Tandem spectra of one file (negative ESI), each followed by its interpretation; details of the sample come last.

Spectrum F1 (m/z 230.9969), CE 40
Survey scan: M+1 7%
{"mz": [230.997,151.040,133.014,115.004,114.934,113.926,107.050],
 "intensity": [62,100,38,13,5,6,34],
 "annotation": ["C8H7O6S- precursor","C8H7O3-","C4H5O5-","C4H3O4-","","","C7H7O-"]}
Which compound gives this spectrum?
C8H7O6S-; most likely C8H8O6S as [M-H]-. No structure assigned. Likely class: Organic sulfuric acids and derivatives. tR 609 s.

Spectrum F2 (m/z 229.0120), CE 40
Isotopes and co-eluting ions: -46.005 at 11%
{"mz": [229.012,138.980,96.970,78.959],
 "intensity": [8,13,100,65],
 "annotation": ["C5H10O8P- precursor","C2H4O5P-","H2O4P-","O3P-"]}
Best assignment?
Composition C5H10O8P-; not identified further. tR 610 s.

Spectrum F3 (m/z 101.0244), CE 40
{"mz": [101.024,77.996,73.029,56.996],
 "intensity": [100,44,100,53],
 "annotation": ["C4H5O3- precursor","","C3H5O2-",""]}
What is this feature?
Composition C4H5O3-; not identified further. tR 611 s.

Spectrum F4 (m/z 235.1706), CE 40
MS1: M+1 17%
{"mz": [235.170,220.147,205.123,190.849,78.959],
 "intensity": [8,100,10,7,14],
 "annotation": ["C15H23O2- precursor","C14H20O2-•","C13H17O2-","",""]}
What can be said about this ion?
C15H23O2-; most likely C15H24O2 as [M-H]-. No structure assigned. tR 620 s.
Possible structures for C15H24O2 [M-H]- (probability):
- 2,6-di-tert-butyl-4-methoxyphenol, COc1cc(C(C)(C)C)c(O)c(C(C)(C)C)c1 0.30
- 2,5-Di-tert-butyl-4-methoxyphenol, COc1cc(C(C)(C)C)c(O)cc1C(C)(C)C 0.16
- other 0.54

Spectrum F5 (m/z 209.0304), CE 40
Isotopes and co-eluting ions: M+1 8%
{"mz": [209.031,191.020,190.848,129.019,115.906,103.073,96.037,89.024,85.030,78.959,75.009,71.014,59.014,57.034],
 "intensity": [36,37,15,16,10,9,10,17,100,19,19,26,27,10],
 "annotation": ["C6H9O8- precursor","C6H7O7-","","C5H5O4-","","","","C3H5O3-","C4H5O2-","","C2H3O3-","C3H3O2-","C2H3O2-","C3H5O-"]}
What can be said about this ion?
Formula C6H10O8, ion [M-H]-. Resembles Mucic acid (O=C(O)C(O)C(O)C(O)C(O)C(=O)O) but not peak for peak; possibly an isomer. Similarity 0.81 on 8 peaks. tR 639 s.

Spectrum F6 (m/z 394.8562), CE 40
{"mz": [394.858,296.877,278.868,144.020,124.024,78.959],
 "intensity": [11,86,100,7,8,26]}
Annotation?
Not annotated. tR 613 s.

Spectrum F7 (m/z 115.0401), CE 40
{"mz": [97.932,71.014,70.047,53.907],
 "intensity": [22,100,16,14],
 "annotation": ["","C3H3O2-","",""]}
Identity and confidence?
C5H7O3-; most likely C5H8O3 as [M-H]-. No structure assigned. tR 616 s.
Possible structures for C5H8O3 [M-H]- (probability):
- 2-Oxopentanoic acid, CCCC(=O)C(=O)O 0.42
- 4-methyloxetane-2-carboxylic acid, CC1CC(C(=O)O)O1 0.03
- other 0.55

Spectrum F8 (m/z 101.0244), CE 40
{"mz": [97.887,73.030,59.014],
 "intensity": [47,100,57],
 "annotation": ["","C3H5O2-","C2H3O2-"]}
What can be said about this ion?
Composition C4H5O3-; not identified further. tR 633 s.

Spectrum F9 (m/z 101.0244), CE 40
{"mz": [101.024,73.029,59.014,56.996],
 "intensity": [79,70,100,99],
 "annotation": ["C4H5O3- precursor","C3H5O2-","C2H3O2-",""]}
Which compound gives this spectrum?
Composition C4H5O3-; not identified further. tR 622 s.

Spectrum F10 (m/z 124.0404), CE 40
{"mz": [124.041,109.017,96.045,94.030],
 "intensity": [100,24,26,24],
 "annotation": ["C6H6NO2- precursor","C5H3NO2-•","C5H6NO-","C5H4NO-"]}
What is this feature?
C6H6NO2-; most likely C6H7NO2 as [M-H]-. No structure assigned. tR 611 s.
Possible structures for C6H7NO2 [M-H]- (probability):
- 5-(hydroxymethyl)-1H-pyrrole-2-carbaldehyde, O=Cc1ccc(CO)[nH]1 0.09
- 3-hydroxy-2-methyl-3H-pyridin-4-one, CC1=NC=CC(=O)C1O 0.03
- other 0.88

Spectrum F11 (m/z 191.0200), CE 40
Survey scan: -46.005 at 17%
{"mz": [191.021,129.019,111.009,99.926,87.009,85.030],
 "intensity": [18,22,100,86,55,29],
 "annotation": ["C6H7O7- precursor","C5H5O4-","C5H3O3-","","C3H3O3-","C4H5O2-"]}
What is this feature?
Composition C6H7O7-; not identified further. tR 637 s.

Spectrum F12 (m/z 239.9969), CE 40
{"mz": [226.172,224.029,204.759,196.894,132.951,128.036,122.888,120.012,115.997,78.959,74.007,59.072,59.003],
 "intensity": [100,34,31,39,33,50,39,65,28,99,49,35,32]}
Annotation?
No confident match or formula. tR 611 s.

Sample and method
Mass spectrometer: Thermo Q Exactive HF-X Orbitrap
Study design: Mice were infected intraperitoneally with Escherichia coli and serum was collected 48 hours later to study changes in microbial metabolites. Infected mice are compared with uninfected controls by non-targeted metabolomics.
Run type: pooled QC
Method: negative ion data-dependent MS/MS
Sample: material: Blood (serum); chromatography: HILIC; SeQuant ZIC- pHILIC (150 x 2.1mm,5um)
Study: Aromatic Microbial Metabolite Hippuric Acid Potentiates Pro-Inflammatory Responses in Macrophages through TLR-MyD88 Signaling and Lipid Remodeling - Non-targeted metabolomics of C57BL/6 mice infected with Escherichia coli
